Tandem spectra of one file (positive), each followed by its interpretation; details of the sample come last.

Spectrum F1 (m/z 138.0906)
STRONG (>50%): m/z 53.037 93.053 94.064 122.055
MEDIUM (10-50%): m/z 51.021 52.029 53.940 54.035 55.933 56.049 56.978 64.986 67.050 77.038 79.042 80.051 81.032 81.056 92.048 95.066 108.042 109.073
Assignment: C8H12NO+; most likely C8H11NO as [M+H]+. No structure assigned. Likely class: Pyridines and derivatives. tR 0.7 min.
Peak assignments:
- 94.064 C6H8N+ loss of C2H4O
- 92.048 C6H6N+ loss of C2H6O
- 81.032 C5H5O+ loss of C3H7N
- 80.051 C5H6N+ loss of C3H6O
- 77.038 C6H5+ loss of C2H7NO
- 56.049 C3H6N+ loss of C5H6O
- 54.035 C3H4N+ loss of C5H8O
- 53.037 C4H5+ loss of C4H7NO
- 51.021 C4H3+ loss of C4H9NO
Possible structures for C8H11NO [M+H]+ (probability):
- 0.08 4-Methoxy-2-methylaniline, COc1ccc(N)c(C)c1
- 0.05 2-ethyl-1-methylpyridin-4-one, CCc1cc(=O)ccn1C
- 0.87 not listed

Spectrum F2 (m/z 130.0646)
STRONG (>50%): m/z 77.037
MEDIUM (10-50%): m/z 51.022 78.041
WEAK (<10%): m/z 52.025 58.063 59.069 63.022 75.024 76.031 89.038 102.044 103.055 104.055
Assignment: Composition C9H8N+; not identified further. tR 1.2 min.
Peak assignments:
- 103.055 C8H7+ loss of HCN
- 77.037 C6H5+ loss of C3H3N
- 51.022 C4H3+ loss of C5H5N

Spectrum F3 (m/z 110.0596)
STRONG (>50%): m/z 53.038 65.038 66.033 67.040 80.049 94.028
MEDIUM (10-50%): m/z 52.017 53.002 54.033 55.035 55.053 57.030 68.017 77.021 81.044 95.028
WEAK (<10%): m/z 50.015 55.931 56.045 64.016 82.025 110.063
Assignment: C6H8NO+; most likely C6H7NO as [M+H]+. No structure assigned. tR 1.2 min.
Peak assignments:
- 94.028 C5H4NO+ loss of CH4
- 80.049 C5H6N+ loss of CH2O
- 66.033 C4H4N+ loss of C2H4O
- 65.038 C5H5+ loss of CH3NO
- 55.053 C4H7+ loss of C2HNO
- 54.033 C3H4N+ loss of C3H4O
- 53.038 C4H5+ loss of C2H3NO
- 53.002 C3HO+ loss of C3H7N
- 52.017 C3H2N+ loss of C3H6O

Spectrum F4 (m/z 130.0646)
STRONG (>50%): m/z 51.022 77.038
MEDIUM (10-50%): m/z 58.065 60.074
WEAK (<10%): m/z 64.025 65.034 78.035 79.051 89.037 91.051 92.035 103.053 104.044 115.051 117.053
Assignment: Composition C9H8N+; not identified further. tR 1.4 min.
Peak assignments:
- 89.037 C7H5+ loss of C2H3N
- 78.035 C5H4N+ loss of C4H4
- 77.038 C6H5+ loss of C3H3N
- 51.022 C4H3+ loss of C5H5N

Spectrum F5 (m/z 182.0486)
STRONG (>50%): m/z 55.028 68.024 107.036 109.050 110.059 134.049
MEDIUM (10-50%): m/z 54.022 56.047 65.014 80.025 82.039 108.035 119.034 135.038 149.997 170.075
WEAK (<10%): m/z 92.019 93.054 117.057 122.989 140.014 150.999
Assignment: Composition C6H8N5S+; not identified further. tR 1.8 min.
Peak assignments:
- 119.034 C5H3N4+ loss of CH5NS
- 109.050 C4H5N4+ loss of C2H3NS
- 107.036 C4H3N4+ loss of C2H5NS
- 82.039 C3H4N3+
- 80.025 C3H2N3+
- 65.014 C3HN2+
- 55.028 C2H3N2+

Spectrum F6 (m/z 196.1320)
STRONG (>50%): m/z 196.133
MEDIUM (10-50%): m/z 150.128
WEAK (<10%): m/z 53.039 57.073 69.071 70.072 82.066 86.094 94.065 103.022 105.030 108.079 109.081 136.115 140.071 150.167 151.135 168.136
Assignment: Composition C11H18NO2+; not identified further. tR 1.9 min.
Peak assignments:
- 196.133 precursor
- 168.136 C10H18NO+ loss of CO
- 150.128 C10H16N+ loss of CH2O2
- 140.071 C7H10NO2+ loss of C4H8
- 108.079 C7H10N+ loss of C4H8O2
- 94.065 C6H8N+
- 82.066 C5H8N+
- 69.071 C5H9+

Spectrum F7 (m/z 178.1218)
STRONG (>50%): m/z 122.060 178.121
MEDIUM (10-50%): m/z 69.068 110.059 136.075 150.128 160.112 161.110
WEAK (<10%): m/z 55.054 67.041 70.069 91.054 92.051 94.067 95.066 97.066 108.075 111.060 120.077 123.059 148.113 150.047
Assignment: C11H16NO+; most likely C11H15NO as [M+H]+. No structure assigned. tR 1.9 min.
Peak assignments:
- 178.121 precursor
- 160.112 C11H14N+ loss of H2O
- 150.128 C10H16N+ loss of CO
- 148.113 C10H14N+ loss of CH2O
- 136.075 C8H10NO+ loss of C3H6
- 122.060 C7H8NO+ loss of C4H8
- 110.059 C6H8NO+ loss of C5H8
- 97.066 C6H9O+ loss of C5H7N
- 91.054 C7H7+ loss of C4H9NO
- 69.068 C5H9+
- 55.054 C4H7+

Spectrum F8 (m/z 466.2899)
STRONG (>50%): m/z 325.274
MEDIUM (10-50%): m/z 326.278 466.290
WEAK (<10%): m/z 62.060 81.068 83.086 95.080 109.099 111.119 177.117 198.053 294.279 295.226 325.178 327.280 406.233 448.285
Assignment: lysophosphatidylethanolamine; LPE 17:1; C22H44NO7P; [M+H]+. tR 2.2 min.
Peak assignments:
- 466.290 precursor
- 325.274 C20H37O3+

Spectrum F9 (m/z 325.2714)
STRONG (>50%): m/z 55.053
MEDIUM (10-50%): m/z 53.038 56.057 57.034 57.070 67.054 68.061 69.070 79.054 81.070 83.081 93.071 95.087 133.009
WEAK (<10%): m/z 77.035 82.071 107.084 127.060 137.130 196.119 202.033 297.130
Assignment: Composition C20H37O3+; not identified further. May be an in-source fragment. tR 2.2 min.
Peak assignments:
- 107.084 C8H11+
- 81.070 C6H9+
- 79.054 C6H7+
- 69.070 C5H9+
- 67.054 C5H7+
- 57.070 C4H9+
- 57.034 C3H5O+
- 55.053 C4H7+
- 53.038 C4H5+

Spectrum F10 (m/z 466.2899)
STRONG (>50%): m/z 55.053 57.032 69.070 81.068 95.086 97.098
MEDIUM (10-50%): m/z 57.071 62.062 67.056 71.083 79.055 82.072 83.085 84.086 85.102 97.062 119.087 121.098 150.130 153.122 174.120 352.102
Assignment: Composition C22H45NO7P+; not identified further. Likely class: Glycerophospholipids. tR 2.2 min.
Peak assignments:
- 119.087 C9H11+
- 95.086 C7H11+
- 85.102 C6H13+
- 83.085 C6H11+
- 81.068 C6H9+
- 79.055 C6H7+
- 69.070 C5H9+
- 57.071 C4H9+
- 57.032 C3H5O+
- 55.053 C4H7+

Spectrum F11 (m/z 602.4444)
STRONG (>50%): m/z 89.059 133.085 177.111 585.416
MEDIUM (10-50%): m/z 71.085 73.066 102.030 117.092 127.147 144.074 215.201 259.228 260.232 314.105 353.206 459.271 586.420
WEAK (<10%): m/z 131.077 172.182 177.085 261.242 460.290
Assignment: C29H64NO11+; most likely C29H60O11 as [M+NH4]+. No structure assigned. Likely class: Organooxygen compounds. tR 2.2 min.
Peak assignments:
- 585.416 C29H61O11+ loss of NH3
- 261.242 C15H33O3+
- 259.228 C15H31O3+
- 215.201 C13H27O2+
- 177.111 C8H17O4+
- 133.085 C6H13O3+
- 127.147 C9H19+
- 117.092 C6H13O2+
- 89.059 C4H9O2+
- 73.066 C4H9O+
- 71.085 C5H11+
Possible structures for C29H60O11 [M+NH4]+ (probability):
- 0.43 CCCCCCCCCOCCOCCOCCOCCOCCOCCOCCOCCOCCOCCO
- 0.57 not listed

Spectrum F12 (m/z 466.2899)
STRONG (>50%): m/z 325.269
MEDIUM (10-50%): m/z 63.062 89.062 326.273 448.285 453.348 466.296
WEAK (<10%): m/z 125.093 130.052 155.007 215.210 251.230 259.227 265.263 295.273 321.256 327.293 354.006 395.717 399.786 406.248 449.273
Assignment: Fragments are those of a lysophosphatidylethanolamine. Mass fits LPE 17:1, C22H44NO7P, as [M+H]+. tR 2.2 min.
Peak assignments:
- 466.296 precursor
- 448.285 C22H43NO6P+ loss of H2O
- 321.256 C17H38O3P+
- 259.227 C15H31O3+

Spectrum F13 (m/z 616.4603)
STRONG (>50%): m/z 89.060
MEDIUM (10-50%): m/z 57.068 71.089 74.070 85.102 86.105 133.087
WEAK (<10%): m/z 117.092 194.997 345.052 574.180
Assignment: Composition C30H66NO11+; not identified further. Likely class: Organooxygen compounds. tR 2.3 min.
Peak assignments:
- 117.092 C6H13O2+
- 89.060 C4H9O2+
- 85.102 C6H13+
- 57.068 C4H9+

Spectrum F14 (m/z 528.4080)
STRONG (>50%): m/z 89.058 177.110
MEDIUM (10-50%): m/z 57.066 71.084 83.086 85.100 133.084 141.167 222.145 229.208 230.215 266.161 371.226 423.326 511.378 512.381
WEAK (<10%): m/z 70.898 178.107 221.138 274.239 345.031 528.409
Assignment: Composition C26H58NO9+; not identified further. Likely class: Organooxygen compounds. tR 2.4 min.
Peak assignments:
- 528.409 precursor
- 512.381 C25H54NO9+ loss of CH4
- 511.378 C26H55O9+ loss of NH3
- 371.226 C16H35O9+
- 274.239 C15H32NO3+
- 266.161 C11H24NO6+
- 221.138 C10H21O5+
- 178.107 C7H16NO4+
- 177.110 C8H17O4+
- 89.058 C4H9O2+
- 85.100 C6H13+
- 83.086 C6H11+
- 71.084 C5H11+

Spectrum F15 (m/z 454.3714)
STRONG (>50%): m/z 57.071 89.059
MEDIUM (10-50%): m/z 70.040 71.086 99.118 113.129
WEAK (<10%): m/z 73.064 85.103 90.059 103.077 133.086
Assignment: C23H52NO7+; most likely C23H48O7 as [M+NH4]+. No structure assigned. tR 2.5 min.
Peak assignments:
- 133.086 C6H13O3+
- 99.118 C7H15+
- 89.059 C4H9O2+
- 73.064 C4H9O+
- 71.086 C5H11+
- 57.071 C4H9+
Possible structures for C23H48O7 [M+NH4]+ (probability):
- 0.21 CCCCCCCCCCCOCCOCCOCCOCCOCCOCCO
- 0.79 not listed

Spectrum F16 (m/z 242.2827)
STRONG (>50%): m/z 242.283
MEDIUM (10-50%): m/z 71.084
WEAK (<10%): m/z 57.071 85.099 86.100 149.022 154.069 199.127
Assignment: Composition C16H36N+; not identified further. Likely class: Organonitrogen compounds. tR 2.6 min.
Peak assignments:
- 242.283 precursor
- 71.084 C5H11+
- 57.071 C4H9+

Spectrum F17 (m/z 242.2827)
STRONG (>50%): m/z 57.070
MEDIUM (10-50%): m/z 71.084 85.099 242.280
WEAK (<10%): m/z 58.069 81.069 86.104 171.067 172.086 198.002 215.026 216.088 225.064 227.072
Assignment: Composition C16H36N+; not identified further. Likely class: Organonitrogen compounds. tR 2.6 min.
Peak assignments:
- 85.099 C6H13+
- 71.084 C5H11+
- 57.070 C4H9+

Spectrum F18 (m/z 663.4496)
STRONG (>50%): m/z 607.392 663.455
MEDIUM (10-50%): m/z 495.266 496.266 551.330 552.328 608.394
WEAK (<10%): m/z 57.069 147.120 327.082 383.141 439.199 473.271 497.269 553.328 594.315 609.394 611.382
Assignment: [M+H]+, C42H63O4P, CC(C)(C)c1ccc(OP(=O)(Oc2ccc(C(C)(C)C)cc2C(C)(C)C)Oc2ccc(C(C)(C)C)cc2C(C)(C)C)c(C(C)(C)C)c1, Tris(2,4-di-tert-butylphenyl)phosphate [level 2]. tR 3.8 min.
Peak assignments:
- 663.455 precursor
- 607.392 C38H56O4P+ loss of C4H8
- 551.330 C34H48O4P+
- 495.266 C30H40O4P+
- 439.199 C26H32O4P+
- 383.141 C22H24O4P+

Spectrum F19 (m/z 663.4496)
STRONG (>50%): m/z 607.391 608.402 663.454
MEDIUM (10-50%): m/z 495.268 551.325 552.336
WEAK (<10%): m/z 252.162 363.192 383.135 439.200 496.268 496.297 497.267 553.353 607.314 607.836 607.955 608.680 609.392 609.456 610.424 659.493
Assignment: C42H63O4P, [M+H]+: Tris(2,4-di-tert-butylphenyl)phosphate or an isomer (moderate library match). CC(C)(C)c1ccc(OP(=O)(Oc2ccc(C(C)(C)C)cc2C(C)(C)C)Oc2ccc(C(C)(C)C)cc2C(C)(C)C)c(C(C)(C)C)c1. (Organic acids and derivatives / Organic phosphoric acids and derivatives). tR 3.9 min.
Peak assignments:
- 663.454 precursor
- 607.391 C38H56O4P+ loss of C4H8
- 551.325 C34H48O4P+
- 495.268 C30H40O4P+
- 439.200 C26H32O4P+

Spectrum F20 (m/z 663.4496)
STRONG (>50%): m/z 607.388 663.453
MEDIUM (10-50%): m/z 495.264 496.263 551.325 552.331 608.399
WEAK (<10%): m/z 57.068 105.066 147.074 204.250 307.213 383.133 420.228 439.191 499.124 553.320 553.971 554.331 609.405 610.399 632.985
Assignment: C42H63O4P, [M+H]+: Tris(2,4-di-tert-butylphenyl)phosphate or an isomer (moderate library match). CC(C)(C)c1ccc(OP(=O)(Oc2ccc(C(C)(C)C)cc2C(C)(C)C)Oc2ccc(C(C)(C)C)cc2C(C)(C)C)c(C(C)(C)C)c1. tR 3.9 min.
Peak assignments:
- 663.453 precursor
- 607.388 C38H56O4P+ loss of C4H8
- 551.325 C34H48O4P+
- 495.264 C30H40O4P+

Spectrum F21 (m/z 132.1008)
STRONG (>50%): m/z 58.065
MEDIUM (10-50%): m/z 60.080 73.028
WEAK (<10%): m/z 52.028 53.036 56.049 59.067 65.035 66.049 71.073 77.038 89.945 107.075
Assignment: Composition C6H14NO2+; not identified further. Likely class: Organonitrogen compounds. tR 4.0 min.
Peak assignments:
- 73.028 C3H5O2+ loss of C3H9N
- 60.080 C3H10N+ loss of C3H4O2
- 58.065 C3H8N+ loss of C3H6O2
Possible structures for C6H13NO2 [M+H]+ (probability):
- 0.50 Beta-alanine betaine, C[N+](C)(C)CCC(=O)[O-]
- 0.50 not listed

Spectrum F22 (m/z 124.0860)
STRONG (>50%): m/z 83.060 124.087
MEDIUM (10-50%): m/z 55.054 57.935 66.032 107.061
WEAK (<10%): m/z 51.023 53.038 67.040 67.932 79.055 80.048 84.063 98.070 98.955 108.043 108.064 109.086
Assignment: Composition C6H10N3+; not identified further. tR 4.0 min.
Peak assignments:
- 124.087 precursor
- 107.061 C6H7N2+ loss of NH3
- 98.070 C4H8N3+ loss of C2H2
- 83.060 C4H7N2+ loss of C2H3N
- 80.048 C5H6N+ loss of CH4N2
- 66.032 C4H4N+ loss of C2H6N2
- 55.054 C4H7+ loss of C2H3N3
- 53.038 C4H5+ loss of C2H5N3
- 51.023 C4H3+ loss of C2H7N3

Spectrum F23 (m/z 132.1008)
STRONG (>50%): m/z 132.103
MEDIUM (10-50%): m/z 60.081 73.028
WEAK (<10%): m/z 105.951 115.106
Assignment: C6H14NO2+; most likely C6H13NO2 as [M+H]+. No structure assigned. tR 4.0 min.
Peak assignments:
- 132.103 precursor
- 73.028 C3H5O2+ loss of C3H9N
- 60.081 C3H10N+ loss of C3H4O2
Possible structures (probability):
- 0.15 (2-hydroxy-3-oxopropyl)-trimethylazanium, C[N+](C)(C)CC(O)C=O as [M]+
- 0.04 N-propyldioxolan-3-amine, CCCNC1CCOO1 as [M+H]+
- 0.81 not listed

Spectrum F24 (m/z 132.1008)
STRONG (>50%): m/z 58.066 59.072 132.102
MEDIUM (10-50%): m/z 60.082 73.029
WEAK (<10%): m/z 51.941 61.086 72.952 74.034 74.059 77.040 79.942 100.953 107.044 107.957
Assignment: Composition C6H14NO2+; not identified further. Likely class: Organonitrogen compounds. tR 4.2 min.
Peak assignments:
- 132.102 precursor
- 73.029 C3H5O2+ loss of C3H9N
- 60.082 C3H10N+ loss of C3H4O2
- 58.066 C3H8N+ loss of C3H6O2
Possible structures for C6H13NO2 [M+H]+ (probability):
- 0.53 Beta-alanine betaine, C[N+](C)(C)CCC(=O)[O-]
- 0.47 not listed

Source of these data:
Sample origin: Antarctic bacteria
Mass spectrometer: Agilent QTOF
Medium: M2
Treatment: sodium nitroprusside (SNP)
Dataset: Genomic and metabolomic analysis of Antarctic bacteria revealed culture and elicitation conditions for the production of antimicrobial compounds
Tags: Metabolome, Antarctic, Bacteria
Repository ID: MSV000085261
